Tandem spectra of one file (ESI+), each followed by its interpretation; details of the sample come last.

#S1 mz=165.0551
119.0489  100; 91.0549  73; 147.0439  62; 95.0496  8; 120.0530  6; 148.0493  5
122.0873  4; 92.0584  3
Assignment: The ion is C9H9O3+. Confidence 1.00. Retention 192 s.
Peaks: m/z 91.0549 C7H7+; m/z 95.0496 C6H7O+; m/z 119.0489 C8H7O+; m/z 147.0439 C9H7O2+

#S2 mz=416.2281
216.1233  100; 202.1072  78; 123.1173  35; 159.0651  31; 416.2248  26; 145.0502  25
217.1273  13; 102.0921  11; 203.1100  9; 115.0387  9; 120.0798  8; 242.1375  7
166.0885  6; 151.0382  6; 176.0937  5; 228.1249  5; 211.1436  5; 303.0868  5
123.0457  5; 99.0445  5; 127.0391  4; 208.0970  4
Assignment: Ion C20H34NO8+, likely [M+H]+ of C20H33NO8; structure open. Confidence 0.96. Retention 206 s.
Candidates for C20H33NO8 [M+H]+, with the chance of each: COC(=O)CCC(=O)OCCN1C(C)(C)CC(OC(=O)CCC(=O)O)CC1(C)C (in silico) 17%; none of these 83%
Peaks: m/z 99.0445 C5H7O2+; m/z 102.0921 C5H12NO+; m/z 115.0387 C5H7O3+; m/z 123.1173 C9H15+; m/z 127.0391 C6H7O3+; m/z 145.0502 C6H9O4+; m/z 151.0382 C8H7O3+; m/z 159.0651 C7H11O4+; m/z 202.1072 C9H16NO4+; m/z 208.0970 C11H14NO3+; m/z 216.1233 C10H18NO4+; m/z 416.2248 C20H34NO8+ precursor

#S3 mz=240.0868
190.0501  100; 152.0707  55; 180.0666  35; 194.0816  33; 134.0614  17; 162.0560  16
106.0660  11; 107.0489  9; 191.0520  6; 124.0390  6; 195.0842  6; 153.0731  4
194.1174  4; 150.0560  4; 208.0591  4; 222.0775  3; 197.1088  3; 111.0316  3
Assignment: Ion C11H14NO5+, likely [M+H]+ of C11H13NO5; structure open. Confidence 0.98. Retention 186 s.
Candidates for C11H13NO5 [M+H]+, with the chance of each: monocillinol B, C=C1OC2C=C(C(=O)OC)CC(O)C2NC1=O 29%; none of these 71%
Peaks: m/z 106.0660 C7H8N+; m/z 107.0489 C7H7O+; m/z 124.0390 C6H6NO2+; m/z 152.0707 C8H10NO2+; m/z 162.0560 C9H8NO2+; m/z 180.0666 C9H10NO3+; m/z 190.0501 C10H8NO3+; m/z 194.0816 C10H12NO3+

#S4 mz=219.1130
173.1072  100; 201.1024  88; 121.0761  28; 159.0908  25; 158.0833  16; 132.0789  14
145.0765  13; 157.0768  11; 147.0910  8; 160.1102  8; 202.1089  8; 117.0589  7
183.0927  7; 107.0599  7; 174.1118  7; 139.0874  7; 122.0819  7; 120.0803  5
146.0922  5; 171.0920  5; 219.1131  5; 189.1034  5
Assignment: Ion C12H15N2O2+, likely [M+H]+ of C12H14N2O2; structure open. Confidence 0.98. Retention 222 s.
Candidates for C12H14N2O2 [M+H]+, with the chance of each: [5-[(3,6-dimethylpyrazin-2-yl)methyl]furan-2-yl]methanol, Cc1cnc(C)c(Cc2ccc(CO)o2)n1 6%; [5-[(3,5-dimethylpyrazin-2-yl)methyl]furan-2-yl]methanol, Cc1cnc(Cc2ccc(CO)o2)c(C)n1 5%; none of these 89%
Peaks: m/z 107.0599 C6H7N2+; m/z 120.0803 C8H10N+; m/z 121.0761 C7H9N2+; m/z 139.0874 C7H11N2O+; m/z 145.0765 C9H9N2+; m/z 147.0910 C9H11N2+; m/z 157.0768 C10H9N2+; m/z 158.0833 C10H10N2+•; m/z 171.0920 C11H11N2+; m/z 173.1072 C11H13N2+; m/z 183.0927 C12H11N2+; m/z 189.1034 C11H13N2O+; m/z 201.1024 C12H13N2O+; m/z 219.1131 C12H15N2O2+ precursor

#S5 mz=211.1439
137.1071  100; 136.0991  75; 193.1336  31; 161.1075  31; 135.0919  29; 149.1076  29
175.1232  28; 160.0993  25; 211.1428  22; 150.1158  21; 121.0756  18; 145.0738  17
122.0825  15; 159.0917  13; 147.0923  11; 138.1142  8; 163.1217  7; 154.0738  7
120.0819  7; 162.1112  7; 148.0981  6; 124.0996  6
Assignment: Ion C11H19N2O2+, likely [M+H]+ of C11H18N2O2; structure open. Confidence 0.99. Retention 189 s.
Peaks: m/z 121.0756 C7H9N2+; m/z 135.0919 C8H11N2+; m/z 136.0991 C8H12N2+•; m/z 137.1071 C8H13N2+; m/z 147.0923 C9H11N2+; m/z 149.1076 C9H13N2+; m/z 150.1158 C9H14N2+•; m/z 159.0917 C10H11N2+; m/z 160.0993 C10H12N2+•; m/z 161.1075 C10H13N2+; m/z 175.1232 C11H15N2+; m/z 193.1336 C11H17N2O+; m/z 211.1428 C11H19N2O2+ precursor

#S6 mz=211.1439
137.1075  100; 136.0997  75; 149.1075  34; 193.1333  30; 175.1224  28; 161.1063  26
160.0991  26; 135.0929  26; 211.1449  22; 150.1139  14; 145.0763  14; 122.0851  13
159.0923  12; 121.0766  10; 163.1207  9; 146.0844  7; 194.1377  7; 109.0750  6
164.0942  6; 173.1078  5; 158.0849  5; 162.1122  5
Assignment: Ion C11H19N2O2+, likely [M+H]+ of C11H18N2O2; structure open. Confidence 0.99. Retention 188 s.
Peaks: m/z 121.0766 C7H9N2+; m/z 136.0997 C8H12N2+•; m/z 137.1075 C8H13N2+; m/z 145.0763 C9H9N2+; m/z 149.1075 C9H13N2+; m/z 159.0923 C10H11N2+; m/z 160.0991 C10H12N2+•; m/z 175.1224 C11H15N2+; m/z 193.1333 C11H17N2O+; m/z 211.1449 C11H19N2O2+ precursor

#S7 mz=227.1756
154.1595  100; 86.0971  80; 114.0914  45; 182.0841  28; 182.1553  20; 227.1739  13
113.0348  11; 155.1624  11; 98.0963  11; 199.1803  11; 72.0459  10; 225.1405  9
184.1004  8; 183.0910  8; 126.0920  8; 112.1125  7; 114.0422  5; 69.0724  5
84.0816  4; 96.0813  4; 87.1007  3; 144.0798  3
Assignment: Ion C12H23N2O2+, likely [M+H]+ of C12H22N2O2; structure open. Likely class: Carboxylic acids and derivatives. Confidence 0.94. Retention 258 s.
Candidates for C12H22N2O2 [M+H]+, with the chance of each: Cyclo(L-leucyl-leucyl), CC(C)CC1NC(=O)C(CC(C)C)NC1=O 51%; Cyclo-(Leu-Ile), CCC(C)C1N=C(O)C(CC(C)C)N=C1O 4%; none of these 45%
Peaks: m/z 86.0971 C5H12N+; m/z 98.0963 C6H12N+; m/z 112.1125 C7H14N+; m/z 113.0348 C4H5N2O2+; m/z 114.0914 C6H12NO+; m/z 126.0920 C7H12NO+; m/z 154.1595 C10H20N+; m/z 199.1803 C11H23N2O+; m/z 227.1739 C12H23N2O2+ precursor

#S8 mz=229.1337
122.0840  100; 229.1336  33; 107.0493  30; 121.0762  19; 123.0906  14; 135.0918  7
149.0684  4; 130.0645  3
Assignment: Ion C14H17N2O+, likely [M+H]+ of C14H16N2O; structure open. Confidence 0.98. Retention 271 s.
Peaks: m/z 107.0493 C7H7O+; m/z 121.0762 C7H9N2+; m/z 122.0840 C7H10N2+•; m/z 135.0918 C8H11N2+; m/z 229.1336 C14H17N2O+ precursor

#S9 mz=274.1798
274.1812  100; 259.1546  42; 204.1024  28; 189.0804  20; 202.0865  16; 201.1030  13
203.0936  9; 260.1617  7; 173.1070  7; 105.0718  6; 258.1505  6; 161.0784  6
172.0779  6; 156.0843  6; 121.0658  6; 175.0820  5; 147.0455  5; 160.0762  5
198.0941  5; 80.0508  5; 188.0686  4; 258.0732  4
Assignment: No annotation. Retention 254 s.

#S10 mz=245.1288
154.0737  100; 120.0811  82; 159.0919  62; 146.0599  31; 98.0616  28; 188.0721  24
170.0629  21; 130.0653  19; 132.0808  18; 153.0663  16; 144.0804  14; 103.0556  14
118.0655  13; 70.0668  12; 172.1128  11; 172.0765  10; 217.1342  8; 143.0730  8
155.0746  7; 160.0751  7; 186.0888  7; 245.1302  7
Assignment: The ion is C14H17N2O2+. Confidence 1.00. Retention 223 s.
Peaks: m/z 118.0655 C8H8N+; m/z 120.0811 C8H10N+; m/z 130.0653 C9H8N+; m/z 132.0808 C9H10N+; m/z 144.0804 C10H10N+; m/z 146.0599 C9H8NO+; m/z 153.0663 C7H9N2O2+; m/z 154.0737 C7H10N2O2+•; m/z 159.0919 C10H11N2+; m/z 160.0751 C10H10NO+; m/z 172.0765 C11H10NO+; m/z 172.1128 C12H14N+; m/z 217.1342 C13H17N2O+; m/z 245.1302 C14H17N2O2+ precursor

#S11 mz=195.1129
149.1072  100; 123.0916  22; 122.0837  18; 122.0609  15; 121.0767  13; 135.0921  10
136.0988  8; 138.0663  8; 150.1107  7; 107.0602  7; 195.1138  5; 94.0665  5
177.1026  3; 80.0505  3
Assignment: Ion C10H15N2O2+, likely [M+H]+ of C10H14N2O2; structure open. Confidence 0.95. Retention 191 s.
Candidates for C10H14N2O2 [M+H]+, with the chance of each: 4-(5,6-dimethylpyrazin-2-yl)butanoic acid, Cc1ncc(CCCC(=O)O)nc1C 10%; Cc1cnc(C)c(CCCC(=O)O)n1 (in silico) 7%; Cc1cnc(CCCC(=O)O)c(C)n1 (in silico) 4%; none of these 79%
Peaks: m/z 107.0602 C6H7N2+; m/z 121.0767 C7H9N2+; m/z 122.0609 C7H8NO+; m/z 122.0837 C7H10N2+•; m/z 123.0916 C7H11N2+; m/z 135.0921 C8H11N2+; m/z 149.1072 C9H13N2+; m/z 195.1138 C10H15N2O2+ precursor

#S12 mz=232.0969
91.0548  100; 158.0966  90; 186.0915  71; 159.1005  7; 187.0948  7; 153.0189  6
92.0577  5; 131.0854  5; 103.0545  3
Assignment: Ion C13H14NO3+, likely [M+H]+ of C13H13NO3; structure open. Confidence 0.86. Retention 242 s.
Candidates for C13H13NO3 [M+H]+, with the chance of each: O=C(O)C(Cc1ccccc1)N1CC=CC1=O (in silico) 9%; O=C(O)C1CCC(=O)N1C=Cc1ccccc1 (in silico) 4%; 1-benzyl-3-oxa-8-azabicyclo[3.2.1]octane-2,4-dione, O=C1OC(=O)C2(Cc3ccccc3)CCC1N2 4%; none of these 83%
Peaks: m/z 91.0548 C7H7+; m/z 131.0854 C10H11+; m/z 158.0966 C11H12N+; m/z 186.0915 C12H12NO+

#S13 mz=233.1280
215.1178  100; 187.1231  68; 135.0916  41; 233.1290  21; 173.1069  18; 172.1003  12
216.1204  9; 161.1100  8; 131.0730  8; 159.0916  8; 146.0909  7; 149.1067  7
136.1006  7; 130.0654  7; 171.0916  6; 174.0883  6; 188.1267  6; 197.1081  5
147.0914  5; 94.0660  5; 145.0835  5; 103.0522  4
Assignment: Ion C13H17N2O2+, likely [M+H]+ of C13H16N2O2; structure open. Confidence 0.94. Retention 231 s.
Candidates for C13H16N2O2 [M+H]+, with the chance of each: Cc1nc(C)c(Cc2ccc(CO)o2)nc1C (in silico) 12%; 1-(furan-2-yl)-2-(3,5,6-trimethylpyrazin-2-yl)ethanol, Cc1nc(C)c(CC(O)c2ccco2)nc1C 4%; none of these 84%
Peaks: m/z 94.0660 C6H8N+; m/z 130.0654 C9H8N+; m/z 135.0916 C8H11N2+; m/z 147.0914 C9H11N2+; m/z 149.1067 C9H13N2+; m/z 159.0916 C10H11N2+; m/z 171.0916 C11H11N2+; m/z 172.1003 C11H12N2+•; m/z 173.1069 C11H13N2+; m/z 187.1231 C12H15N2+; m/z 197.1081 C13H13N2+; m/z 215.1178 C13H15N2O+; m/z 233.1290 C13H17N2O2+ precursor

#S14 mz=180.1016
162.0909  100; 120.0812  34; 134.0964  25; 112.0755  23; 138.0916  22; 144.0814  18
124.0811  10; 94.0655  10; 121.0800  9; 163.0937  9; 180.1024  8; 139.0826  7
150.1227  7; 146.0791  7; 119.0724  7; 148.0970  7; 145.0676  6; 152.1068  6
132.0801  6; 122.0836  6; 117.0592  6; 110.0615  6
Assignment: Ion C10H14NO2+, likely [M+H]+ of C10H13NO2; structure open. Confidence 0.92. Retention 189 s.
Peaks: m/z 94.0655 C6H8N+; m/z 112.0755 C6H10NO+; m/z 120.0812 C8H10N+; m/z 132.0801 C9H10N+; m/z 134.0964 C9H12N+; m/z 138.0916 C8H12NO+; m/z 144.0814 C10H10N+; m/z 152.1068 C9H14NO+; m/z 162.0909 C10H12NO+; m/z 180.1024 C10H14NO2+ precursor

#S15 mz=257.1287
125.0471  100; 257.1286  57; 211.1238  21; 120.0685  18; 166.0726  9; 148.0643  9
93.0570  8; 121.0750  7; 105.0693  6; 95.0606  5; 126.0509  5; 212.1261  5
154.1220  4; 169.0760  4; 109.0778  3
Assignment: The ion is C15H17N2O2+. Likely class: Carboxylic acids and derivatives. Confidence 0.95. Retention 211 s.
Peaks: m/z 95.0606 C5H7N2+; m/z 105.0693 C8H9+; m/z 120.0685 C7H8N2+•; m/z 125.0471 C6H7NO2+•; m/z 211.1238 C14H15N2+

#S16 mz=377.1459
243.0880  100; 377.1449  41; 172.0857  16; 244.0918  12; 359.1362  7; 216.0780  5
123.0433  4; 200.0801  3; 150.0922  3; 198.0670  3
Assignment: [M+H]+ of Riboflavin (C17H20N4O6); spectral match. n1(CC(O)C(O)C(O)CO)c2nc(=O)nc(O)c-2nc2cc(C)c(C)cc21. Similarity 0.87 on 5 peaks. Retention 197 s.
Peaks: m/z 198.0670 C11H8N3O+; m/z 243.0880 C12H11N4O2+ (*n1c2nc(=O)nc(O)c-2nc2cc(C)c(C)cc21); m/z 359.1362 C17H19N4O5+; m/z 377.1449 C17H21N4O6+ precursor

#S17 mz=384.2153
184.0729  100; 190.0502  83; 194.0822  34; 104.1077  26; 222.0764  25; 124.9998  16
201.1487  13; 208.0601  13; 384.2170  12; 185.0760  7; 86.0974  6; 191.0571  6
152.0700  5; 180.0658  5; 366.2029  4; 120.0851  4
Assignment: Unassigned. Retention 270 s.

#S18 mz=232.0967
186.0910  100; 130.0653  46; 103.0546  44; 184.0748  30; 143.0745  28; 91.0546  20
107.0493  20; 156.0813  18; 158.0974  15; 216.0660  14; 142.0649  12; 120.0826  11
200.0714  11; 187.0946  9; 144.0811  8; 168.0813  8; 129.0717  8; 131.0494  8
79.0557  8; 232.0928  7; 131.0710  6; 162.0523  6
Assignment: Ion C13H14NO3+, likely [M+H]+ of C13H13NO3; structure open. Confidence 0.90. Retention 219 s.
Candidates for C13H13NO3 [M+H]+, with the chance of each: 2-(furan-2-ylamino)-3-phenylpropanoic acid, O=C(O)C(Cc1ccccc1)Nc1ccco1 14%; O=C(O)C(Cc1ccccc1)N1CC=CC1=O (in silico) 14%; 2-(but-3-ynoylamino)-3-phenylpropanoic acid, C#CCC(=O)NC(Cc1ccccc1)C(=O)O 3%; none of these 69%
Peaks: m/z 91.0546 C7H7+; m/z 103.0546 C8H7+; m/z 107.0493 C7H7O+; m/z 130.0653 C9H8N+; m/z 131.0494 C9H7O+; m/z 142.0649 C10H8N+; m/z 144.0811 C10H10N+; m/z 156.0813 C11H10N+; m/z 158.0974 C11H12N+; m/z 168.0813 C12H10N+; m/z 186.0910 C12H12NO+; m/z 200.0714 C12H10NO2+; m/z 216.0660 C12H10NO3+

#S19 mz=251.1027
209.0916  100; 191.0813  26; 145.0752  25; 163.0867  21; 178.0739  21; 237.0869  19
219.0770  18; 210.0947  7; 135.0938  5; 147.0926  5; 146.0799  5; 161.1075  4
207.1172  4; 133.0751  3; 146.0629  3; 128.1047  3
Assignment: Ion C12H15N2O4+, likely [M+H]+ of C12H14N2O4; structure open. Confidence 0.99. Retention 201 s.
Candidates for C12H14N2O4 [M+H]+, with the chance of each: COC(=O)c1cc(N2CCCC2C(=O)O)ccn1 17%; COC(=O)c1ccc(N2CCCC2C(=O)O)cn1 (in silico) 13%; none of these 70%
Peaks: m/z 147.0926 C9H11N2+; m/z 161.1075 C10H13N2+; m/z 163.0867 C9H11N2O+; m/z 178.0739 C9H10N2O2+•; m/z 191.0813 C10H11N2O2+; m/z 209.0916 C10H13N2O3+; m/z 219.0770 C11H11N2O3+; m/z 237.0869 C11H13N2O4+

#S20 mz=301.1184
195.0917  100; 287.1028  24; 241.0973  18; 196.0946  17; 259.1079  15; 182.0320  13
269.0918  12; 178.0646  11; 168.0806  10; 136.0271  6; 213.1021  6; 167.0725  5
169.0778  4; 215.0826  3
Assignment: Ion C16H17N2O4+, likely [M+H]+ of C16H16N2O4; structure open. Confidence 1.00. Retention 271 s.
Candidates for C16H16N2O4 [M+H]+, with the chance of each: COC(=O)c1ccc(NC(Cc2ccccc2)C(=O)O)cn1 (in silico) 22%; none of these 78%
Peaks: m/z 168.0806 C12H10N+; m/z 178.0646 C13H8N+; m/z 182.0320 C7H6N2O4+•; m/z 195.0917 C13H11N2+; m/z 213.1021 C13H13N2O+; m/z 241.0973 C14H13N2O2+; m/z 259.1079 C14H15N2O3+; m/z 269.0918 C15H13N2O3+; m/z 287.1028 C15H15N2O4+

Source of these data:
Source given for the study: food metagenome
Instrument: maXis
This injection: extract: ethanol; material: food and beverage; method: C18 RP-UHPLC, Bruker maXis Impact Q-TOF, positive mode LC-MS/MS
Study: Global Foodomics dataset 3500
Tags: food
